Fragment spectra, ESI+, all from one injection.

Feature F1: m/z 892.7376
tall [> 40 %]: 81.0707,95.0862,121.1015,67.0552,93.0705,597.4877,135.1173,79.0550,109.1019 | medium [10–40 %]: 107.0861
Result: [M+NH4]+ of TG 54:8, C57H94O6 (rule-based lipid annotation). RT 207 s. CE 30.
Fragment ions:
m/z 67.0552 C5H7+
m/z 79.0550 C6H7+
m/z 81.0707 C6H9+
m/z 93.0705 C7H9+
m/z 95.0862 C7H11+
m/z 107.0861 C8H11+
m/z 109.1019 C8H13+
m/z 121.1015 C9H13+
m/z 135.1173 C10H15+

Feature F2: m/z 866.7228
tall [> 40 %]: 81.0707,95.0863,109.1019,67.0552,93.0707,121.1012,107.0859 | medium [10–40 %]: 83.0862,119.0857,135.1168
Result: Best ion formula, uncertain: C55H96NO6+. RT 207 s. CE 30.
Fragment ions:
m/z 67.0552 C5H7+
m/z 81.0707 C6H9+
m/z 83.0862 C6H11+
m/z 93.0707 C7H9+
m/z 95.0863 C7H11+
m/z 107.0859 C8H11+
m/z 109.1019 C8H13+
m/z 119.0857 C9H11+
m/z 121.1012 C9H13+
m/z 135.1168 C10H15+

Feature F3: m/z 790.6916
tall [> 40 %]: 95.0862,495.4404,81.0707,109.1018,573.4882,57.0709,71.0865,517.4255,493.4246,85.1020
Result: Level 3: TG 46:3 | C49H88O6 | [M+NH4]+. RT 207 s. CE 30.
Fragment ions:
m/z 57.0709 C4H9+
m/z 71.0865 C5H11+
m/z 81.0707 C6H9+
m/z 85.1020 C6H13+
m/z 95.0862 C7H11+
m/z 109.1018 C8H13+
m/z 517.4255 C33H57O4+
m/z 573.4882 C37H65O4+

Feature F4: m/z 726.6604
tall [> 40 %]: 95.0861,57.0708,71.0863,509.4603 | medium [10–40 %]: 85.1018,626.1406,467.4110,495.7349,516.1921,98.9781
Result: Best ion formula, uncertain: C44H88NO6+. RT 207 s. CE 30.
Fragment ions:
m/z 57.0708 C4H9+
m/z 71.0863 C5H11+
m/z 85.1018 C6H13+
m/z 95.0861 C7H11+
m/z 467.4110 C29H55O4+
m/z 509.4603 C32H61O4+

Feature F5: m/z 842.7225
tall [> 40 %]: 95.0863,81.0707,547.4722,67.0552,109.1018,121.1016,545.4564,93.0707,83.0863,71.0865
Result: [M+NH4]+ of TG 50:5, C53H92O6 (rule-based lipid annotation). RT 208 s. CE 30.
Fragment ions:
m/z 67.0552 C5H7+
m/z 71.0865 C5H11+
m/z 81.0707 C6H9+
m/z 83.0863 C6H11+
m/z 93.0707 C7H9+
m/z 95.0863 C7H11+
m/z 109.1018 C8H13+
m/z 121.1016 C9H13+

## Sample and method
Species: Homo sapiens
Acquired on: Thermo Q Exactive Orbitrap
Study design: Untargeted lipidomics of whole blood from patients with maple syrup urine disease (MSUD), MSUD patients after liver transplantation, and healthy controls. The study asks how blood lipid profiles differ between these groups.
Material: whole blood
Method: reversed-phase C18, positive mode
Clinical group: healthy control
Extract: methanol
Run details: sample source: Whole blood
Title: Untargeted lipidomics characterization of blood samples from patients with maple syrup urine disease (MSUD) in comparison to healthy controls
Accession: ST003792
